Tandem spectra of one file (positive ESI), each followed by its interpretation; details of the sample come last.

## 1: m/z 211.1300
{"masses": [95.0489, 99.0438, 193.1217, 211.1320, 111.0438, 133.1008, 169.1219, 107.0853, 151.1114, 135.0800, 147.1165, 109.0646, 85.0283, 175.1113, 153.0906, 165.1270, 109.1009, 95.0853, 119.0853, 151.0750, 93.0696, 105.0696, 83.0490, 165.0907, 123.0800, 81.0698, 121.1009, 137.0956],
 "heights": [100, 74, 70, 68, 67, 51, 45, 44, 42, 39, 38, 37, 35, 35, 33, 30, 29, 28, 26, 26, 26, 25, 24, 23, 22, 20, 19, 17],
 "annotation": ["C6H7O+", "C5H7O2+", "C12H17O2+ (H2O lost)", "C12H19O3+ (precursor)", "C6H7O2+", "", "C10H17O2+ (C2H2O lost)", "C8H11+", "C10H15O+ (C2H4O2 lost)", "C9H11O+ (C3H8O2 lost)", "C11H15+ (CH2O2 + H2O lost)", "C7H9O+", "C4H5O2+", "C12H15O+ (2 H2O lost)", "C9H13O2+ (C3H6O lost)", "C11H17O+ (CH2O2 lost)", "C8H13+", "C7H11+", "C9H11+ (C3H8O3 lost)", "C9H11O2+ (C3H8O lost)", "C7H9+", "C8H9+", "C5H7O+", "C10H13O2+ (C2H6O lost)", "C8H11O+ (C4H8O2 lost)", "C6H9+", "", "C9H13O+ (C3H6O2 lost)"]}
Call: The ion is C12H19O3+. Estimated probability 0.92. RT 331 s.

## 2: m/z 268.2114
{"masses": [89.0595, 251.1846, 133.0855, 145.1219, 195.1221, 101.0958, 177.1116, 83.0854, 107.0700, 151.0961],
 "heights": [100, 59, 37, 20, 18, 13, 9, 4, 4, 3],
 "annotation": ["C4H9O2+", "C12H27O5+ (NH3 lost)", "", "C8H17O2+", "C8H19O5+ (C4H11N lost)", "C6H13O+", "", "C6H11+", "", ""]}
Call: C12H26O5, seen as [M+NH4]+; assigned to Tetraethyleneglycol monobutyl ether, CCCCOCCOCCOCCOCCO. Likely class: Organooxygen compounds. Estimated probability 0.92. RT 334 s.
Structure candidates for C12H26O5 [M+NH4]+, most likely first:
- Tetraethyleneglycol monobutyl ether, CCCCOCCOCCOCCOCCO, p=92%
- other, p=8%

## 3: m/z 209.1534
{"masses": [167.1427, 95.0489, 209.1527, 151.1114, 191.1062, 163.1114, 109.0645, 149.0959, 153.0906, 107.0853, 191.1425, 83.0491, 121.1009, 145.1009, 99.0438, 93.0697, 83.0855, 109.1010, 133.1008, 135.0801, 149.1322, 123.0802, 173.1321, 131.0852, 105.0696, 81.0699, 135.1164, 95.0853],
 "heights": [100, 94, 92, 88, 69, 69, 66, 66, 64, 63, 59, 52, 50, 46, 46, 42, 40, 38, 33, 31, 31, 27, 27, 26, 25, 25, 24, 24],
 "annotation": ["C11H19O+ (C2H2O lost)", "C6H7O+", "C13H21O2+ (precursor)", "C10H15O+ (C3H6O lost)", "", "C11H15O+ (C2H6O lost)", "C7H9O+", "C10H13O+ (C3H8O lost)", "C9H13O2+ (C4H8 lost)", "C8H11+", "C13H19O+ (H2O lost)", "C5H7O+", "", "", "C5H7O2+", "C7H9+", "C6H11+", "C8H13+", "", "C9H11O+ (C4H10O lost)", "C11H17+ (C2H4O2 lost)", "C8H11O+ (C5H10O lost)", "C13H17+ (2 H2O lost)", "C10H11+ (C3H10O2 lost)", "C8H9+", "C6H9+", "C10H15+ (C3H6O2 lost)", "C7H11+"]}
Call: The ion is C13H21O2+. Estimated probability 1.00. RT 335 s.

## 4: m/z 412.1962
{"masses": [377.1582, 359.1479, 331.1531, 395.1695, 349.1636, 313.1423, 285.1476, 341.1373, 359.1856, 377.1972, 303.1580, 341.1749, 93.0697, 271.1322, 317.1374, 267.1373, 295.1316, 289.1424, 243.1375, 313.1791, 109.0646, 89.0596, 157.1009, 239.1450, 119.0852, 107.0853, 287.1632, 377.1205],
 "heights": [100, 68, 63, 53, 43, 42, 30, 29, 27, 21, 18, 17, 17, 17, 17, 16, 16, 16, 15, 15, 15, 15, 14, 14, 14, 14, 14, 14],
 "annotation": ["C20H25O7+ (H2O + NH3 lost)", "C20H23O6+ (2 H2O + NH3 lost)", "C19H23O5+ (CH7NO3 lost)", "C20H27O8+ (NH3 lost)", "C19H25O6+ (CH5NO2 lost)", "C19H21O4+ (CH9NO4 lost)", "C18H21O3+", "C20H21O5+ (H9NO3 lost)", "", "", "C18H23O4+", "", "C7H9+", "C17H19O3+", "C18H21O5+ (C2H9NO3 lost)", "C18H19O2+", "C19H19O3+", "C17H21O4+", "C16H19O2+", "", "C7H9O+", "C4H9O2+", "C12H13+", "", "C9H11+", "C8H11+", "C18H23O3+", ""]}
Call: Likely formula C20H26O8 ([M+NH4]+, ion C20H30NO8+). Estimated probability 0.96. RT 335 s.

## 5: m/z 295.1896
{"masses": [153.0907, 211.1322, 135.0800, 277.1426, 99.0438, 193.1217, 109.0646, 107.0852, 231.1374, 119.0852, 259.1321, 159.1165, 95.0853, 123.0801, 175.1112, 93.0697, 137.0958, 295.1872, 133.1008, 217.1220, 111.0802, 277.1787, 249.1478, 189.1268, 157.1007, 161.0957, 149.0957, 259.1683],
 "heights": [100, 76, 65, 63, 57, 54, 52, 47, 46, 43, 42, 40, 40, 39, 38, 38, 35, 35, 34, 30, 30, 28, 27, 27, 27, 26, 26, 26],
 "annotation": ["C9H13O2+", "C12H19O3+ (C5H8O lost)", "C9H11O+", "", "C5H7O2+", "C12H17O2+", "C7H9O+", "C8H11+", "C15H19O2+ (C2H8O2 lost)", "C9H11+", "", "", "C7H11+", "C8H11O+", "C12H15O+", "C7H9+", "C9H13O+", "C17H27O4+ (precursor)", "", "C14H17O2+ (C3H10O2 lost)", "C7H11O+", "C17H25O3+ (H2O lost)", "C15H21O3+ (C2H6O lost)", "C13H17O+", "C12H13+", "C11H13O+", "C10H13O+", "C17H23O2+ (2 H2O lost)"]}
Call: Likely formula C17H26O4 ([M+H]+, ion C17H27O4+). Estimated probability 0.80. RT 339 s.

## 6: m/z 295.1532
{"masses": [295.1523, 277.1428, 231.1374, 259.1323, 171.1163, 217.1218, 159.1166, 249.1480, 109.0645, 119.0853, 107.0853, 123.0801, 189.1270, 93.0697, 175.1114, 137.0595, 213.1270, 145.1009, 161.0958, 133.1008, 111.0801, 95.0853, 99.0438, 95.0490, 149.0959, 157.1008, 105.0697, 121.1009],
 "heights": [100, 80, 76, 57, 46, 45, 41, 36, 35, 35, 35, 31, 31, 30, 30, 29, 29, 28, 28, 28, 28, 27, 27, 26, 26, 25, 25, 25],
 "annotation": ["C16H23O5+ (precursor)", "C16H21O4+ (H2O lost)", "C15H19O2+ (CH2O2 + H2O lost)", "C16H19O3+ (2 H2O lost)", "C13H15+", "C14H17O2+ (C2H6O3 lost)", "", "C15H21O3+ (CH2O2 lost)", "C7H9O+", "C9H11+", "C8H11+", "C8H11O+", "C13H17O+", "C7H9+", "C12H15O+", "C8H9O2+", "C15H17O+ (CH6O4 lost)", "", "C11H13O+", "", "C7H11O+", "C7H11+", "C5H7O2+", "C6H7O+", "C10H13O+", "C12H13+", "C8H9+", ""]}
Call: Likely formula C16H22O5 ([M+H]+, ion C16H23O5+). Estimated probability 0.95. RT 344 s.

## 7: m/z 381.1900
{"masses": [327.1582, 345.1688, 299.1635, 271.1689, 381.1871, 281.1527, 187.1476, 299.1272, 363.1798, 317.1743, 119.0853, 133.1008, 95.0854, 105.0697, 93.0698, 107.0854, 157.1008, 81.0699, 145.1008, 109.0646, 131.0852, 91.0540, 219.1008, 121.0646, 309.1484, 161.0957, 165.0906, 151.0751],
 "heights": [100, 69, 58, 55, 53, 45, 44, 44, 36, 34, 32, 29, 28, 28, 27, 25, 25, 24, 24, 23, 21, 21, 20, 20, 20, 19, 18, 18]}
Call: Not annotated. RT 344 s.

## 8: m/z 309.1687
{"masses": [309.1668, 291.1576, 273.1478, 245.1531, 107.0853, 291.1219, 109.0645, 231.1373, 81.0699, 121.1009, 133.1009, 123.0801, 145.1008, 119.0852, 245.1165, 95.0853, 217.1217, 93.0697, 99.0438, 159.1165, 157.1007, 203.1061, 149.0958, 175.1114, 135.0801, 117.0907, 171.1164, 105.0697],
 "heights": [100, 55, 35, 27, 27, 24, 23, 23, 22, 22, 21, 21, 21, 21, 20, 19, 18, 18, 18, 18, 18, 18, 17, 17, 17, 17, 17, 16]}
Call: Unknown. RT 345 s.

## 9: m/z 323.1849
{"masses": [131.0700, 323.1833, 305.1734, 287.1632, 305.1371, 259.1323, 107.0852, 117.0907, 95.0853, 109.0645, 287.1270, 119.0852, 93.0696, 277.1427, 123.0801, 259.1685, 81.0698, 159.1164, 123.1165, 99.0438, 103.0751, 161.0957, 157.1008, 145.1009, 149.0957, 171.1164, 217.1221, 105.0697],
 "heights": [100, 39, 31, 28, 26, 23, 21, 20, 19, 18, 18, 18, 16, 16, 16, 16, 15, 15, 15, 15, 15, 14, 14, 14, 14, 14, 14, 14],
 "annotation": ["C6H11O3+", "C18H27O5+ (precursor)", "C18H25O4+ (H2O lost)", "C18H23O3+ (2 H2O lost)", "", "C16H19O3+ (C2H8O2 lost)", "C8H11+", "C6H13O2+", "C7H11+", "C7H9O+", "", "C9H11+", "C7H9+", "C16H21O4+ (C2H6O lost)", "C8H11O+", "C17H23O2+ (CH2O2 + H2O lost)", "C6H9+", "", "C9H15+", "C5H7O2+", "C5H11O2+", "C11H13O+", "C12H13+", "", "C10H13O+", "C13H15+", "C14H17O2+", "C8H9+"]}
Call: The ion is C18H27O5+. Estimated probability 0.98. RT 346 s.

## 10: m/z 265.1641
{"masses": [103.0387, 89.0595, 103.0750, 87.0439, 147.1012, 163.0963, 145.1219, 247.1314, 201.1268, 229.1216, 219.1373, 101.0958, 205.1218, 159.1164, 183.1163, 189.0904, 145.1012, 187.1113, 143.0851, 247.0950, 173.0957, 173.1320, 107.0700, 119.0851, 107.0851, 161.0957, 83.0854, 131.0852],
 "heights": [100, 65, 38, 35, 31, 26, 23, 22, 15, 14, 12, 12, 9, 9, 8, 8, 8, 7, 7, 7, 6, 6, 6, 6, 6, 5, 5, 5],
 "annotation": ["C4H7O3+", "C4H9O2+", "C5H11O2+", "C4H7O2+", "C7H15O3+", "C7H15O4+", "C8H17O2+", "", "", "", "", "C6H13O+", "", "", "", "", "", "", "C11H11+", "", "", "", "C4H11O3+", "C9H11+", "C8H11+", "C11H13O+", "C6H11+", "C10H11+"]}
Call: Likely formula C12H24O6 ([M+H]+, ion C12H25O6+). Likely class: Carboxylic acids and derivatives. Estimated probability 0.98. RT 347 s.
Structure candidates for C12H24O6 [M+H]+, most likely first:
- 2-[2-[2-(2-butoxyethoxy)ethoxy]ethoxy]acetic acid, CCCCOCCOCCOCCOCC(=O)O, p=18%
- other, p=82%

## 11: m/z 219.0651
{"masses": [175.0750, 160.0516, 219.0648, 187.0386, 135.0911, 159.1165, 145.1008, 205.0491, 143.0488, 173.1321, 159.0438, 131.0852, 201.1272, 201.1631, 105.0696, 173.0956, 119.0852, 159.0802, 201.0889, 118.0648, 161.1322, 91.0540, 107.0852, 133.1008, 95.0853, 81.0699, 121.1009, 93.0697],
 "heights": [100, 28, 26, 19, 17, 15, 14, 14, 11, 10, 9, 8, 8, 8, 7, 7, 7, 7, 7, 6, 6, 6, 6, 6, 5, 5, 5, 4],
 "annotation": ["C11H11O2+ (CO2 lost)", "C10H8O2+•", "C12H11O4+ (precursor)", "C11H7O3+ (CH4O lost)", "", "", "", "C11H9O4+ (CH2 lost)", "C10H7O+ (C2H4O3 lost)", "", "C10H7O2+ (C2H4O2 lost)", "C10H11+ (C2O4 lost)", "", "", "C8H9+", "", "C9H11+ (C3O4 lost)", "", "", "", "", "C7H7+", "", "", "", "", "", ""]}
Call: The ion is C12H11O4+. Estimated probability 1.00. RT 348 s.

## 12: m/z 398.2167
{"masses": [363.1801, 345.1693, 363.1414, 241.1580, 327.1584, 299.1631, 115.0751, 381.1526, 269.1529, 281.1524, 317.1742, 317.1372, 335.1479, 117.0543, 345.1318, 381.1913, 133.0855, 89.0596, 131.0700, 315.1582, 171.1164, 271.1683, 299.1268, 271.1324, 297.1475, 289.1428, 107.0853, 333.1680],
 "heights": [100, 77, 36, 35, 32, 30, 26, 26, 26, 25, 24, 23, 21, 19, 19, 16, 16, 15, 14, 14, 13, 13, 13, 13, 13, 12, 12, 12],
 "annotation": ["C20H27O6+ (H2O + NH3 lost)", "C20H25O5+ (2 H2O + NH3 lost)", "", "C17H21O+", "C20H23O4+ (H9NO3 lost)", "C19H23O3+ (CH9NO4 lost)", "C6H11O2+", "", "C18H21O2+", "C19H21O2+", "C19H25O4+ (CH7NO3 lost)", "C18H21O5+ (C2H11NO2 lost)", "C18H23O6+ (C2H9NO lost)", "C5H9O3+", "", "C20H29O7+ (NH3 lost)", "", "C4H9O2+", "C6H11O3+", "C19H23O4+ (CH9NO3 lost)", "C13H15+", "C18H23O2+", "C18H19O4+ (C2H13NO3 lost)", "C17H19O3+", "C19H21O3+", "C17H21O4+", "C8H11+", "C19H25O5+ (CH7NO2 lost)"]}
Call: Likely formula C20H28O7 ([M+NH4]+, ion C20H32NO7+). Estimated probability 0.99. RT 349 s.

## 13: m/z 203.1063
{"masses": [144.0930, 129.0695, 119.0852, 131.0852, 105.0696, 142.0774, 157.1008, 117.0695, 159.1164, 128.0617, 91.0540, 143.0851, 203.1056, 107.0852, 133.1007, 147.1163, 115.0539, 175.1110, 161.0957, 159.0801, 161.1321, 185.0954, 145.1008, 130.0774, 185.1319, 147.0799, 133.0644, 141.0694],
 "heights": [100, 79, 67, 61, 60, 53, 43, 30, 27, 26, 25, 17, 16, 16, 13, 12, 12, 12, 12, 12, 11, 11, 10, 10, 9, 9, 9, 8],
 "annotation": ["C11H12+•", "C10H9+ (C3H6O2 lost)", "C9H11+ (C4H4O2 lost)", "C10H11+ (C3H4O2 lost)", "C8H9+ (C5H6O2 lost)", "C11H10+•", "C12H13+ (CH2O2 lost)", "C9H9+ (C4H6O2 lost)", "", "C10H8+•", "C7H7+", "C11H11+ (C2H4O2 lost)", "C13H15O2+ (precursor)", "C8H11+ (C5H4O2 lost)", "", "C11H15+ (C2O2 lost)", "C9H7+ (C4H8O2 lost)", "C12H15O+ (CO lost)", "C11H13O+ (C2H2O lost)", "C11H11O+ (C2H4O lost)", "", "C13H13O+ (H2O lost)", "", "", "", "C10H11O+ (C3H4O lost)", "C9H9O+ (C4H6O lost)", "C11H9+ (C2H6O2 lost)"]}
Call: The ion is C13H15O2+. Estimated probability 1.00. RT 355 s.

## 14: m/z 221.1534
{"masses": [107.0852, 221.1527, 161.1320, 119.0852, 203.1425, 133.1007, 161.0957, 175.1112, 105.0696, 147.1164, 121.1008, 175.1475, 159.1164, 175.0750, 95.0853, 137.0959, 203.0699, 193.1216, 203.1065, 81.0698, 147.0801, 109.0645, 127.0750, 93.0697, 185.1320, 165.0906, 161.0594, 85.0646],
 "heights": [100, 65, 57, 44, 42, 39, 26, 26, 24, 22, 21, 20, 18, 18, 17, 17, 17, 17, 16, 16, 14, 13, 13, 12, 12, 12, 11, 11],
 "annotation": ["C8H11+", "C14H21O2+ (precursor)", "C12H17+ (C2H4O2 lost)", "C9H11+", "C14H19O+ (H2O lost)", "", "C11H13O+ (C3H8O lost)", "C12H15O+ (C2H6O lost)", "C8H9+", "C11H15+ (C3H6O2 lost)", "", "C13H19+ (CH2O2 lost)", "", "", "C7H11+", "C9H13O+ (C5H8O lost)", "", "C12H17O2+ (C2H4 lost)", "", "C6H9+", "C10H11O+ (C4H10O lost)", "C7H9O+", "C7H11O2+ (C7H10 lost)", "C7H9+", "C14H17+ (2 H2O lost)", "C10H13O2+ (C4H8 lost)", "", "C5H9O+"]}
Call: The ion is C14H21O2+. Estimated probability 1.00. RT 355 s.

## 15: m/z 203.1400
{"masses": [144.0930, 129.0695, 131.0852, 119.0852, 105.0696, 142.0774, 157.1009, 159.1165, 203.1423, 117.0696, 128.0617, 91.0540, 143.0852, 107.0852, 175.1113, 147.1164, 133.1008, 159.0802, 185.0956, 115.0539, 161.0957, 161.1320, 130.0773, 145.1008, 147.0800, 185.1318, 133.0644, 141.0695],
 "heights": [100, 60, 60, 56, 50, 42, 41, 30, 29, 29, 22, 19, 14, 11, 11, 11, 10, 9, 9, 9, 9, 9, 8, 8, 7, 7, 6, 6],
 "annotation": ["C11H12+•", "C10H9+ (C4H10O lost)", "C10H11+ (C4H8O lost)", "C9H11+ (C5H8O lost)", "C8H9+ (C6H10O lost)", "C11H10+•", "C12H13+ (C2H6O lost)", "", "C14H19O+ (precursor)", "C9H9+ (C5H10O lost)", "C10H8+•", "C7H7+", "C11H11+ (C3H8O lost)", "C8H11+ (C6H8O lost)", "C12H15O+ (C2H4 lost)", "C11H15+ (C3H4O lost)", "", "C11H11O+ (C3H8 lost)", "", "C9H7+ (C5H12O lost)", "C11H13O+ (C3H6 lost)", "C12H17+ (C2H2O lost)", "", "", "C10H11O+ (C4H8 lost)", "C14H17+ (H2O lost)", "C9H9O+ (C5H10 lost)", "C11H9+ (C3H10O lost)"]}
Call: The ion is C14H19O+. Estimated probability 0.92. RT 356 s.

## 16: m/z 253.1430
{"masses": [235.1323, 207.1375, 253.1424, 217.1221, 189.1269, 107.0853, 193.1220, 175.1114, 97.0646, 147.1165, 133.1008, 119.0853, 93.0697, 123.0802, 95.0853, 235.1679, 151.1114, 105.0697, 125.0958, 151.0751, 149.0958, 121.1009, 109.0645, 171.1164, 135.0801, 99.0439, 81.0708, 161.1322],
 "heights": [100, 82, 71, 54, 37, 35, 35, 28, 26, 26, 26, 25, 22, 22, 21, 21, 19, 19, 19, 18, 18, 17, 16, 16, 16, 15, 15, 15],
 "annotation": ["C14H19O3+ (H2O lost)", "C13H19O2+ (CH2O2 lost)", "C14H21O4+ (precursor)", "C14H17O2+ (2 H2O lost)", "C13H17O+ (CH2O2 + H2O lost)", "C8H11+", "C12H17O2+ (C2H4O2 lost)", "C12H15O+ (C2H6O3 lost)", "C6H9O+", "C11H15+", "", "C9H11+", "C7H9+", "C8H11O+", "C7H11+", "", "C10H15O+", "C8H9+", "C8H13O+", "C9H11O2+", "C10H13O+", "", "C7H9O+", "C13H15+ (CH6O4 lost)", "C9H11O+", "C5H7O2+", "", "C12H17+ (C2H4O4 lost)"]}
Call: The ion is C14H21O4+. Estimated probability 1.00. RT 357 s.

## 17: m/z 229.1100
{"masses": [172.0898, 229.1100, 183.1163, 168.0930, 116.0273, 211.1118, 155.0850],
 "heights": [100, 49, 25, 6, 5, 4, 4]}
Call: Unassigned. RT 359 s.

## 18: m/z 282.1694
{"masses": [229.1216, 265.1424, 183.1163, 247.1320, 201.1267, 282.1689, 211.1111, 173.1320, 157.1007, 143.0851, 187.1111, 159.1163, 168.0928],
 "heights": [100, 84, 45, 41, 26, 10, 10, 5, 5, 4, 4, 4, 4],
 "annotation": ["C15H17O2+ (2 H2O + NH3 lost)", "C15H21O4+ (NH3 lost)", "C14H15+ (CH9NO4 lost)", "C15H19O3+ (H2O + NH3 lost)", "C14H17O+ (CH7NO3 lost)", "C15H24NO4+ (precursor)", "C15H15O+ (H9NO3 lost)", "C13H17+", "C12H13+", "C11H11+", "C13H15O+ (C2H9NO3 lost)", "", ""]}
Call: The ion is C15H24NO4+. Likely class: Prenol lipids. Estimated probability 1.00. RT 359 s.

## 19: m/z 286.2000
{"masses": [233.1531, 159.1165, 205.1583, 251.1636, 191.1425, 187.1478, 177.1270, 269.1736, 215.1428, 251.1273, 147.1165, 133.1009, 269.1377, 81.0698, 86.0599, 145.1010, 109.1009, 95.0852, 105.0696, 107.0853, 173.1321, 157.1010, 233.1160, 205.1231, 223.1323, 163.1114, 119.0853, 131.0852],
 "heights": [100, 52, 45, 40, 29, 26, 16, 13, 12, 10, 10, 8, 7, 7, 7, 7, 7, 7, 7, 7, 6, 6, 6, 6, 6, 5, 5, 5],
 "annotation": ["C15H21O2+ (2 H2O + NH3 lost)", "", "C14H21O+ (CH7NO3 lost)", "C15H23O3+ (H2O + NH3 lost)", "C13H19O+ (C2H9NO3 lost)", "C14H19+ (CH9NO4 lost)", "C12H17O+", "C15H25O4+ (NH3 lost)", "C15H19O+ (H9NO3 lost)", "", "C11H15+", "", "", "C6H9+", "", "", "C8H13+", "C7H11+", "C8H9+", "C8H11+", "C13H17+", "C12H13+", "", "", "C13H19O3+ (C2H9NO lost)", "", "C9H11+", "C10H11+"]}
Call: The ion is C15H28NO4+. Estimated probability 1.00. RT 362 s.

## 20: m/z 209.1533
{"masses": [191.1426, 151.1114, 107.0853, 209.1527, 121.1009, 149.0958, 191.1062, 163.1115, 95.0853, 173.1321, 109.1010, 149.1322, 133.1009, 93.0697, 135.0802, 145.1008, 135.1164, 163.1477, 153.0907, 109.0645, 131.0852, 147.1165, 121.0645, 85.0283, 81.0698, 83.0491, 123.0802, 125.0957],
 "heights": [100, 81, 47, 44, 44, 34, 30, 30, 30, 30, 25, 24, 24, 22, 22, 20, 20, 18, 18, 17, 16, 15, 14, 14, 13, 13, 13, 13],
 "annotation": ["C13H19O+ (H2O lost)", "C10H15O+ (C3H6O lost)", "C8H11+", "C13H21O2+ (precursor)", "", "C10H13O+ (C3H8O lost)", "", "C11H15O+ (C2H6O lost)", "C7H11+", "C13H17+ (2 H2O lost)", "C8H13+", "C11H17+ (C2H4O2 lost)", "", "C7H9+", "C9H11O+ (C4H10O lost)", "", "C10H15+ (C3H6O2 lost)", "C12H19+ (CH2O2 lost)", "C9H13O2+ (C4H8 lost)", "C7H9O+", "C10H11+ (C3H10O2 lost)", "C11H15+ (C2H6O2 lost)", "C8H9O+ (C5H12O lost)", "C4H5O2+", "C6H9+", "C5H7O+", "C8H11O+ (C5H10O lost)", "C8H13O+ (C5H8O lost)"]}
Call: The ion is C13H21O2+. Estimated probability 1.00. RT 362 s.

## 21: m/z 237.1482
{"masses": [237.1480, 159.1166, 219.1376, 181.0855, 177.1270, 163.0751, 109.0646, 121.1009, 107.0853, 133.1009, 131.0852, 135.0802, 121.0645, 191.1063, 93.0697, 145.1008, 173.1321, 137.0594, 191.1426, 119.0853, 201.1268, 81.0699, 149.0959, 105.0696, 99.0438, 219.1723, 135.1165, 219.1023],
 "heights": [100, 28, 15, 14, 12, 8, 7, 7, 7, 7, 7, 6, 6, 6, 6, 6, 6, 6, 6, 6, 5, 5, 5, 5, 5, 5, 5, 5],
 "annotation": ["C14H21O3+ (precursor)", "", "C14H19O2+ (H2O lost)", "", "C12H17O+ (C2H4O2 lost)", "C10H11O2+ (C4H10O lost)", "C7H9O+", "", "C8H11+", "", "C10H11+", "C9H11O+", "C8H9O+", "C12H15O2+ (C2H6O lost)", "C7H9+", "", "C13H17+ (CH2O2 + H2O lost)", "C8H9O2+", "C13H19O+ (CH2O2 lost)", "C9H11+", "C14H17O+ (2 H2O lost)", "C6H9+", "C10H13O+ (C4H8O2 lost)", "C8H9+", "", "", "C10H15+", ""]}
Call: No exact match. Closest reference: parthenolide, C=C1C(=O)OC2C1CCC(C)=CCCC1(C)OC21 ([M+H]+ 249.1485), shifted by -12.0000 (-C). Formula C14H20O3, [M+H]+. The scaffold is a hypothesis. RT 364 s.

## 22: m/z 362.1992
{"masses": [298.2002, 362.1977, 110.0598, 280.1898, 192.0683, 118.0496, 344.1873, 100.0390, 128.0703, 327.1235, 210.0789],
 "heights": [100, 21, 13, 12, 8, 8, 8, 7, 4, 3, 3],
 "annotation": ["C16H28NO4+ (CH4OS lost)", "C17H32NO5S+ (precursor)", "C6H8NO+", "C16H26NO3+ (CH6O2S lost)", "C7H14NO3S+", "C4H8NO3+", "C17H30NO4S+ (H2O lost)", "C4H6NO2+", "C6H10NO2+", "", ""]}
Call: Level 4: C17H31NO5S | [M+H]+. RT 368 s.
